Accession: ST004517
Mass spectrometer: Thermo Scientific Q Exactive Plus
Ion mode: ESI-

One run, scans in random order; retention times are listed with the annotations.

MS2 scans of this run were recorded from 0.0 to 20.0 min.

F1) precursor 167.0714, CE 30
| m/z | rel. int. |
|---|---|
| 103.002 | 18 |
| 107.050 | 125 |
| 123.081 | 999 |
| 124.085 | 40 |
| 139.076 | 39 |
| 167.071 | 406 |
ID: The ion is C9H11O3-. Eluted at 482 s.
Peak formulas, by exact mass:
- m/z 107.050 C7H7O- loss of C2H4O2
- m/z 123.081 C8H11O- loss of CO2
- m/z 167.071 C9H11O3- (precursor)

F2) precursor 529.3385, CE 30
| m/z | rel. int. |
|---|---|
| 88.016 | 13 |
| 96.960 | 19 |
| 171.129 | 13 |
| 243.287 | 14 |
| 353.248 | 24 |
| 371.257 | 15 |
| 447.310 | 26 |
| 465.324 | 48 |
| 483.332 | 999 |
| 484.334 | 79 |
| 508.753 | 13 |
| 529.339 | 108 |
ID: The ion is C28H49O9-. Class: Steroids and steroid derivatives. Eluted at 498 s.
Peak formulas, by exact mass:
- m/z 483.332 C27H47O7- loss of CH2O2
- m/z 529.339 C28H49O9- (precursor)

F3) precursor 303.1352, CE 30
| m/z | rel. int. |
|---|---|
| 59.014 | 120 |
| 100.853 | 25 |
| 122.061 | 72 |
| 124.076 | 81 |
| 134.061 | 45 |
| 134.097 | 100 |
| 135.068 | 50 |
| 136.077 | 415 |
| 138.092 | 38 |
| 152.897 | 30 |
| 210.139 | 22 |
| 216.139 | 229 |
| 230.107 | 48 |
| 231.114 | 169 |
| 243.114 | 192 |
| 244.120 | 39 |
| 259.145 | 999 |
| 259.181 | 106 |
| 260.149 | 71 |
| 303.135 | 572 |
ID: The ion is C16H19N2O4-. Eluted at 494 s.
Peak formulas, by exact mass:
- m/z 59.014 C2H3O2-
- m/z 122.061 C7H8NO-
- m/z 124.076 C7H10NO-
- m/z 134.061 C8H8NO-
- m/z 134.097 C9H12N-
- m/z 136.077 C8H10NO-
- m/z 216.139 C14H18NO- loss of C2HNO3
- m/z 231.114 C13H15N2O2- loss of C3H4O2
- m/z 243.114 C14H15N2O2- loss of C2H4O2
- m/z 259.145 C15H19N2O2- loss of CO2
- m/z 303.135 C16H19N2O4- (precursor)

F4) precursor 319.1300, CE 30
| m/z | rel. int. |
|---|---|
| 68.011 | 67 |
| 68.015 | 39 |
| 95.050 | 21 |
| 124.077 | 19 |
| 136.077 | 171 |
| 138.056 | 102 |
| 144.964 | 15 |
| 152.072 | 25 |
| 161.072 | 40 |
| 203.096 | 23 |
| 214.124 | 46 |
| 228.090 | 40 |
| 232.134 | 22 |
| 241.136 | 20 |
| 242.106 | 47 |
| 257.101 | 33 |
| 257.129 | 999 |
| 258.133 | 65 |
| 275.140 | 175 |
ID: C16H19N2O5-; most likely C16H20N2O5 as [M-H]-. No structure assigned. Eluted at 489 s.
Peak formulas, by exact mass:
- m/z 136.077 C8H10NO-
- m/z 138.056 C7H8NO2-
- m/z 161.072 C9H9N2O-
- m/z 214.124 C14H16NO-
- m/z 257.129 C15H17N2O2- loss of CH2O3
- m/z 275.140 C15H19N2O3- loss of CO2

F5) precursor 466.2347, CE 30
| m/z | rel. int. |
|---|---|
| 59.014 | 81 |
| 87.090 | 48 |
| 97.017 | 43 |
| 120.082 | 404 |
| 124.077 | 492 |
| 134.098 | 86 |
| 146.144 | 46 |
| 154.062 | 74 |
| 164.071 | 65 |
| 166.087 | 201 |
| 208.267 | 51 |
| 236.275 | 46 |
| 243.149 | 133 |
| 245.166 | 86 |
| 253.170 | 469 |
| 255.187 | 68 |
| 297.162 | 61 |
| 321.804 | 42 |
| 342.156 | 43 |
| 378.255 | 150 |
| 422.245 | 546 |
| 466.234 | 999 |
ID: C26H32N3O5-; most likely C26H33N3O5 as [M-H]-. No structure assigned. Eluted at 517 s.
Peak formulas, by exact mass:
- m/z 59.014 C2H3O2-
- m/z 120.082 C8H10N-
- m/z 124.077 C7H10NO-
- m/z 134.098 C9H12N-
- m/z 154.062 C6H8N3O2-
- m/z 164.071 C9H10NO2-
- m/z 166.087 C9H12NO2-
- m/z 243.149 C15H19N2O-
- m/z 245.166 C15H21N2O-
- m/z 253.170 C17H21N2-
- m/z 255.187 C17H23N2-
- m/z 297.162 C18H21N2O2-
- m/z 378.255 C24H32N3O- loss of C2O4
- m/z 422.245 C25H32N3O3- loss of CO2
- m/z 466.234 C26H32N3O5- (precursor)

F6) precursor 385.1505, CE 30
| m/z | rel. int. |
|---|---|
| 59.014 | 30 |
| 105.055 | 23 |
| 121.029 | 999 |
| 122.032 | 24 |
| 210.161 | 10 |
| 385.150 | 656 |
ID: C18H25O9-; most likely C18H26O9 as [M-H]-. No structure assigned. Class: Benzene and substituted derivatives. Eluted at 501 s.
Candidates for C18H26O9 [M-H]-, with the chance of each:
- O=C(O)c1ccc(C(=O)OCCOCCOCCOCCOCCO)cc1 (in silico) (11%)
- O=C(O)c1ccccc1C(=O)OCCOCCOCCOCCOCCO (in silico) (7%)
- O=C(OCCOCCO)c1ccccc1C(=O)OCCOCCOCCO (3%)
- something else (79%)
Peak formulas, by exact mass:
- m/z 121.029 C7H5O2-
- m/z 385.150 C18H25O9- (precursor)

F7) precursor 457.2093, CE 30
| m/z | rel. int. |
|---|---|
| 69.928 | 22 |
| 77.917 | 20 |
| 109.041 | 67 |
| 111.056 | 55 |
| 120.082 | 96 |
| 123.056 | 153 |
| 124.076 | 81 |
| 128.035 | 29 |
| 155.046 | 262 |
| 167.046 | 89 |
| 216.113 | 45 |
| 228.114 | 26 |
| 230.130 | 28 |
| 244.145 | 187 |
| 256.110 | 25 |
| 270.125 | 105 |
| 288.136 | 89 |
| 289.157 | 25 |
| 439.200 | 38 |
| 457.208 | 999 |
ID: Ion C23H29N4O6-; neutral C23H30N4O6, RDBE 11; structure open. Eluted at 531 s.
Peak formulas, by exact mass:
- m/z 109.041 C5H5N2O-
- m/z 111.056 C5H7N2O-
- m/z 120.082 C8H10N-
- m/z 123.056 C6H7N2O-
- m/z 124.076 C7H10NO-
- m/z 128.035 C5H6NO3-
- m/z 155.046 C6H7N2O3-
- m/z 167.046 C7H7N2O3-
- m/z 216.113 C12H14N3O-
- m/z 228.114 C13H14N3O-
- m/z 230.130 C13H16N3O-
- m/z 244.145 C14H18N3O-
- m/z 270.125 C15H16N3O2-
- m/z 288.136 C15H18N3O3-
- m/z 457.208 C23H29N4O6- (precursor)

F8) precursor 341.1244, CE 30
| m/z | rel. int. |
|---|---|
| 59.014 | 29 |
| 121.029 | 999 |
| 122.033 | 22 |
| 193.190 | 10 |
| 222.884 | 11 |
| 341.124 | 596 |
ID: C16H21O8-; most likely C16H22O8 as [M-H]-. No structure assigned. Class: Benzene and substituted derivatives. Eluted at 483 s.
Candidates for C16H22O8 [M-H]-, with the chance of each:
- O=C(O)c1ccc(C(=O)OCCOCCOCCOCCO)cc1 (in silico) (15%)
- bis[2-(2-hydroxyethoxy)ethyl] benzene-1,4-dicarboxylate, O=C(OCCOCCO)c1ccc(C(=O)OCCOCCO)cc1 (5%)
- O=C(O)c1cccc(C(=O)OCCOCCOCCOCCO)c1 (in silico) (3%)
- something else (77%)
Peak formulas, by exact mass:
- m/z 121.029 C7H5O2-
- m/z 341.124 C16H21O8- (precursor)

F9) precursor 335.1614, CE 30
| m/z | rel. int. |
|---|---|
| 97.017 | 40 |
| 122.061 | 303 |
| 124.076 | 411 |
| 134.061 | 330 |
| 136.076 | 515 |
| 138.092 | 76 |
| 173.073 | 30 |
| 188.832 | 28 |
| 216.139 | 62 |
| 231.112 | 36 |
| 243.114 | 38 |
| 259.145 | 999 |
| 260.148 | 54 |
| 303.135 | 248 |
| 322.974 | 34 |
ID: C17H23N2O5-; most likely C17H24N2O5 as [M-H]-. No structure assigned. Eluted at 495 s.
Peak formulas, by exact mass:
- m/z 122.061 C7H8NO-
- m/z 124.076 C7H10NO-
- m/z 134.061 C8H8NO-
- m/z 136.076 C8H10NO-
- m/z 138.092 C8H12NO-
- m/z 216.139 C14H18NO-
- m/z 259.145 C15H19N2O2- loss of C2H4O3
- m/z 303.135 C16H19N2O4- loss of CH4O

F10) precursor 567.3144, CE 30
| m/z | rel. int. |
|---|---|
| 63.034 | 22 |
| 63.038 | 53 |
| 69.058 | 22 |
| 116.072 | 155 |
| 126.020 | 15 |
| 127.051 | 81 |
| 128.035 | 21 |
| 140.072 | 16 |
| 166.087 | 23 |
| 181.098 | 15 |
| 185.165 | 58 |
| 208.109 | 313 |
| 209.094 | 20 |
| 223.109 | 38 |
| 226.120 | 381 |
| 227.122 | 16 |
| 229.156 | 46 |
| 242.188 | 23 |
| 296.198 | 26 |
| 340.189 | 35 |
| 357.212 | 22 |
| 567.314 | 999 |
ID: C26H43N6O8-; most likely C26H44N6O8 as [M-H]-. No structure assigned. Class: Polypeptides. Eluted at 476 s.
Peak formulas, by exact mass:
- m/z 116.072 C5H10NO2-
- m/z 126.020 C5H4NO3-
- m/z 127.051 C5H7N2O2-
- m/z 128.035 C5H6NO3-
- m/z 140.072 C7H10NO2-
- m/z 166.087 C9H12NO2-
- m/z 185.165 C10H21N2O-
- m/z 208.109 C10H14N3O2-
- m/z 223.109 C11H15N2O3-
- m/z 226.120 C10H16N3O3-
- m/z 229.156 C11H21N2O3-
- m/z 296.198 C15H26N3O3-
- m/z 567.314 C26H43N6O8- (precursor)

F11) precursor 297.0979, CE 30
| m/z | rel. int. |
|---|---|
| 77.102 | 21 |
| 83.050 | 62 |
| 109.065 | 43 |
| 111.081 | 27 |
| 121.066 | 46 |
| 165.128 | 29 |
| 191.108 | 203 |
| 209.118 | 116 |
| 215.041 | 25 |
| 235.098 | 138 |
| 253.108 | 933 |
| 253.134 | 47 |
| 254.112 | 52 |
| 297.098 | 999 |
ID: C14H17O7-; most likely C14H18O7 as [M-H]-. No structure assigned. Eluted at 534 s.
Peak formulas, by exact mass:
- m/z 83.050 C5H7O-
- m/z 109.065 C7H9O-
- m/z 121.066 C8H9O-
- m/z 191.108 C12H15O2-
- m/z 209.118 C12H17O3- loss of C2O4
- m/z 235.098 C13H15O4- loss of CH2O3
- m/z 253.108 C13H17O5- loss of CO2
- m/z 297.098 C14H17O7- (precursor)

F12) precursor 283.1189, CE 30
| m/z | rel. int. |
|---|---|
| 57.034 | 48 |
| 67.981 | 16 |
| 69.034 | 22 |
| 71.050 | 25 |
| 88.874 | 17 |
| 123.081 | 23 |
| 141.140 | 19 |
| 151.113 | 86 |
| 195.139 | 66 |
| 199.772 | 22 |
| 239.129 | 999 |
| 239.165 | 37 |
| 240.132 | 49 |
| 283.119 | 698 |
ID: C14H19O6-; most likely C14H20O6 as [M-H]-. No structure assigned. Eluted at 533 s.
Candidates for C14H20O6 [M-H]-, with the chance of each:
- Cc1c(CCCC(C)O)oc(CCC(=O)O)c1C(=O)O (19%)
- CC1OC1C1(C(=O)O)CCCCC1(C(=O)O)C1OC1C (5%)
- something else (76%)
Peak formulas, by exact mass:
- m/z 57.034 C3H5O-
- m/z 151.113 C10H15O-
- m/z 195.139 C12H19O2- loss of C2O4
- m/z 239.129 C13H19O4- loss of CO2
- m/z 283.119 C14H19O6- (precursor)

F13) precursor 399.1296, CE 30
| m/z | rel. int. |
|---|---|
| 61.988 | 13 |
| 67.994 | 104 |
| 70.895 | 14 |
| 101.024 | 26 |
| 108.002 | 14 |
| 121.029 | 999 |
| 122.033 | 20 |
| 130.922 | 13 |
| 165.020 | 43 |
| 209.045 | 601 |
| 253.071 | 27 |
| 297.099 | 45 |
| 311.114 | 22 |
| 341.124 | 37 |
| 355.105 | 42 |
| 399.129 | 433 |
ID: C18H23O10-; most likely C18H24O10 as [M-H]-. No structure assigned. Class: Benzene and substituted derivatives. Eluted at 517 s.
Candidates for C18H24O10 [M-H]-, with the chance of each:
- O=C(O)COCCOCCOCCOC(=O)c1ccc(C(=O)OCCO)cc1 (in silico) (17%)
- something else (83%)
Peak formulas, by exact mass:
- m/z 121.029 C7H5O2-
- m/z 165.020 C8H5O4-
- m/z 209.045 C10H9O5-
- m/z 297.099 C14H17O7-
- m/z 399.129 C18H23O10- (precursor)

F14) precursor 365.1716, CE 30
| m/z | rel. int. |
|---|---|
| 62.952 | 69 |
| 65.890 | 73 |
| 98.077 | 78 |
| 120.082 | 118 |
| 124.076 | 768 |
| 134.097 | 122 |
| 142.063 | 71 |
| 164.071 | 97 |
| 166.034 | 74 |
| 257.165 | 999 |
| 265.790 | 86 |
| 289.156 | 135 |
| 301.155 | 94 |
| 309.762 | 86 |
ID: Best ion formula, uncertain: C18H25N2O6-. Eluted at 526 s.
Peak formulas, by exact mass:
- m/z 120.082 C8H10N-
- m/z 124.076 C7H10NO-
- m/z 134.097 C9H12N-
- m/z 164.071 C9H10NO2-
- m/z 257.165 C16H21N2O-
- m/z 289.156 C16H21N2O3- loss of C2H4O3
- m/z 301.155 C17H21N2O3- loss of CH2O2 + H2O

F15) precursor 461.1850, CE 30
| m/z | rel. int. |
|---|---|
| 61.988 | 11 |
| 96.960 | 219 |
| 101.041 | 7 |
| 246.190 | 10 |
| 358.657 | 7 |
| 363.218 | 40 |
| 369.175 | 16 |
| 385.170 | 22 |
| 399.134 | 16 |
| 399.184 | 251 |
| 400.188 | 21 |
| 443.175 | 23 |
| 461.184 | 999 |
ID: C21H33O9S-; most likely C21H34O9S as [M-H]-. No structure assigned. Class: Steroids and steroid derivatives. Eluted at 497 s.
Peak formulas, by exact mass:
- m/z 96.960 HO4S-
- m/z 363.218 C21H31O5- loss of H2O4S
- m/z 385.170 C19H29O6S- loss of C2H4O3
- m/z 399.184 C20H31O6S- loss of CH2O3
- m/z 443.175 C21H31O8S- loss of H2O
- m/z 461.184 C21H33O9S- (precursor)

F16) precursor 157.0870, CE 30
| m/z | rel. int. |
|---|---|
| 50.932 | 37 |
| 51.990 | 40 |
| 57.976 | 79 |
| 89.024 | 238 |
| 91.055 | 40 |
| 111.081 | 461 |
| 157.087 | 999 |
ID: The ion is C8H13O3-. Eluted at 488 s.
Peak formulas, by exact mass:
- m/z 89.024 C3H5O3- loss of C5H8
- m/z 91.055 C7H7- loss of CH6O3
- m/z 111.081 C7H11O- loss of CH2O2
- m/z 157.087 C8H13O3- (precursor)

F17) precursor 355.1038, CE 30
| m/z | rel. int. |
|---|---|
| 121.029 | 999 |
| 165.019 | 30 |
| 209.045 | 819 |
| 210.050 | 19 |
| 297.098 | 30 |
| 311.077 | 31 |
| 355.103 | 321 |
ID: C16H19O9-; most likely C16H20O9 as [M-H]-. No structure assigned. Class: Benzene and substituted derivatives. Eluted at 500 s.
Candidates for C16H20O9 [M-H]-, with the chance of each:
- O=C(O)COCCOCCOC(=O)c1ccc(C(=O)OCCO)cc1 (in silico) (14%)
- something else (86%)
Peak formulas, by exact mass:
- m/z 121.029 C7H5O2-
- m/z 209.045 C10H9O5-
- m/z 355.103 C16H19O9- (precursor)

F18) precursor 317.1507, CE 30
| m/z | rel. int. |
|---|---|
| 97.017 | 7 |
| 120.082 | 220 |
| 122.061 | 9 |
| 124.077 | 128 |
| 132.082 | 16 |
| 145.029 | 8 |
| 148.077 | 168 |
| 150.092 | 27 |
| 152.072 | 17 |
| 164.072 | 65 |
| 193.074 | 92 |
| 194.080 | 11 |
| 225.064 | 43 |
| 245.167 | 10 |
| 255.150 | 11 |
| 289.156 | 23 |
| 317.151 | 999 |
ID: C17H21N2O4-; most likely C17H22N2O4 as [M-H]-. No structure assigned. Eluted at 520 s.
Peak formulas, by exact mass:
- m/z 120.082 C8H10N-
- m/z 122.061 C7H8NO-
- m/z 124.077 C7H10NO-
- m/z 132.082 C9H10N-
- m/z 148.077 C9H10NO-
- m/z 150.092 C9H12NO-
- m/z 152.072 C8H10NO2-
- m/z 164.072 C9H10NO2-
- m/z 193.074 C10H11NO3-•
- m/z 255.150 C16H19N2O- loss of CH2O3
- m/z 289.156 C16H21N2O3- loss of CO
- m/z 317.151 C17H21N2O4- (precursor)

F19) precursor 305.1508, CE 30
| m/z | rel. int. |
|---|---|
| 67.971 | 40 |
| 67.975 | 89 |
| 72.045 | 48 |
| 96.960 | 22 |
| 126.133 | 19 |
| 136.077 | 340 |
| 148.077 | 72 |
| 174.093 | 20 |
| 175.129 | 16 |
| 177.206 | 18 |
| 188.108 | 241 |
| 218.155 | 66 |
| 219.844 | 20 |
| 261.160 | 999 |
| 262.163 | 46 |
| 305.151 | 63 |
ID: C16H21N2O4-; most likely C16H22N2O4 as [M-H]-. No structure assigned. Eluted at 519 s.
Peak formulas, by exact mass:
- m/z 72.045 C3H6NO-
- m/z 136.077 C8H10NO-
- m/z 148.077 C9H10NO-
- m/z 188.108 C12H14NO-
- m/z 218.155 C14H20NO- loss of C2HNO3
- m/z 261.160 C15H21N2O2- loss of CO2
- m/z 305.151 C16H21N2O4- (precursor)

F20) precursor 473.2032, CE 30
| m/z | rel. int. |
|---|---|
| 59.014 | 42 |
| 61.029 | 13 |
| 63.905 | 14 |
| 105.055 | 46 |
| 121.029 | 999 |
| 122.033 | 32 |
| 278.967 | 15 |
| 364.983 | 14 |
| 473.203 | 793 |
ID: Best ion formula, uncertain: C22H33O11-. Eluted at 529 s.
Peak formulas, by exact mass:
- m/z 59.014 C2H3O2-
- m/z 105.055 C4H9O3-
- m/z 121.029 C7H5O2-
- m/z 473.203 C22H33O11- (precursor)

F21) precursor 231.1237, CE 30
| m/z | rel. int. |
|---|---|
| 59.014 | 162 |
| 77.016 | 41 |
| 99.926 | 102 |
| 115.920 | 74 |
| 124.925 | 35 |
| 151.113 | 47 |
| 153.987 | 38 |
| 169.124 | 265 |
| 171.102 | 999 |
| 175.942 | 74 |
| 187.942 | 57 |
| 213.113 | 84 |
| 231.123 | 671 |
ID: The ion is C11H19O5-. Class: Hydroxy acids and derivatives. Eluted at 476 s.
Peak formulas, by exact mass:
- m/z 59.014 C2H3O2-
- m/z 151.113 C10H15O- loss of CH4O4
- m/z 169.124 C10H17O2- loss of CH2O3
- m/z 171.102 C9H15O3- loss of C2H4O2
- m/z 213.113 C11H17O4- loss of H2O
- m/z 231.123 C11H19O5- (precursor)

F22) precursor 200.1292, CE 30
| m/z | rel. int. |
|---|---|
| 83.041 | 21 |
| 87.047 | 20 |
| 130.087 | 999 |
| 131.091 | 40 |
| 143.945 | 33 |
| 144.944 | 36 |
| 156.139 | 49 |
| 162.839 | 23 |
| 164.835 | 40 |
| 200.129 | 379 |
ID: C10H18NO3-; most likely C10H19NO3 as [M-H]-. No structure assigned. Class: Carboxylic acids and derivatives. Eluted at 534 s.
Candidates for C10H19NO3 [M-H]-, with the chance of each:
- C4:0 N-Acyl Leucine, CCCC(=O)NC(CC(C)C)C(=O)O (18%)
- N-butyryl-isoleucine, CCCC(=O)NC(C(=O)O)C(C)CC (3%)
- something else (79%)
Peak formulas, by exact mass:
- m/z 130.087 C6H12NO2- loss of C4H6O
- m/z 156.139 C9H18NO- loss of CO2
- m/z 200.129 C10H18NO3- (precursor)

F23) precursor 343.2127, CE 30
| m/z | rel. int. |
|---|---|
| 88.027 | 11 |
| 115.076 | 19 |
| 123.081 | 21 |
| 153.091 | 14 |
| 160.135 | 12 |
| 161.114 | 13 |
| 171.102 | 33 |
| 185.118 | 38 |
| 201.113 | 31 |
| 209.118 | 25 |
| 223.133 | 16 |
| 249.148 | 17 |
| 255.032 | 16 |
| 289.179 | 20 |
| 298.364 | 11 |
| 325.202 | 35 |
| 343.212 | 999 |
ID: The ion is C18H31O6-. Eluted at 505 s.
Peak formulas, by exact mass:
- m/z 115.076 C6H11O2-
- m/z 123.081 C8H11O-
- m/z 153.091 C9H13O2-
- m/z 171.102 C9H15O3-
- m/z 185.118 C10H17O3-
- m/z 201.113 C10H17O4-
- m/z 209.118 C12H17O3-
- m/z 223.133 C13H19O3-
- m/z 325.202 C18H29O5- loss of H2O
- m/z 343.212 C18H31O6- (precursor)

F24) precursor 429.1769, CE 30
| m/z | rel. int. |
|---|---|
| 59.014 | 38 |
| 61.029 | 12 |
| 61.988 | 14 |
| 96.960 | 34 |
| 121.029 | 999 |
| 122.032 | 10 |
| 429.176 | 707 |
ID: C20H29O10-; most likely C20H30O10 as [M-H]-. No structure assigned. Class: Benzene and substituted derivatives. Eluted at 517 s.
Candidates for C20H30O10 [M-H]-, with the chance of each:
- O=C(O)c1ccc(C(=O)OCCOCCOCCOCCOCCOCCO)cc1 (in silico) (15%)
- O=C(O)c1cccc(C(=O)OCCOCCOCCOCCOCCOCCO)c1 (in silico) (3%)
- something else (82%)
Peak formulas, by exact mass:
- m/z 121.029 C7H5O2-
- m/z 429.176 C20H29O10- (precursor)

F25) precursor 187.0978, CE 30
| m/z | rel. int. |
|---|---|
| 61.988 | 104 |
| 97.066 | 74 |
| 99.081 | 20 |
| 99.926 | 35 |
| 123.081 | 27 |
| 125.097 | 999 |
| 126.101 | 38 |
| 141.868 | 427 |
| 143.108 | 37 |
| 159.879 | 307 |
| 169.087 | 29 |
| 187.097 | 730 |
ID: The ion is C9H15O4-. Eluted at 487 s.
Peak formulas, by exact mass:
- m/z 97.066 C6H9O- loss of C3H6O3
- m/z 125.097 C8H13O- loss of CH2O3
- m/z 187.097 C9H15O4- (precursor)
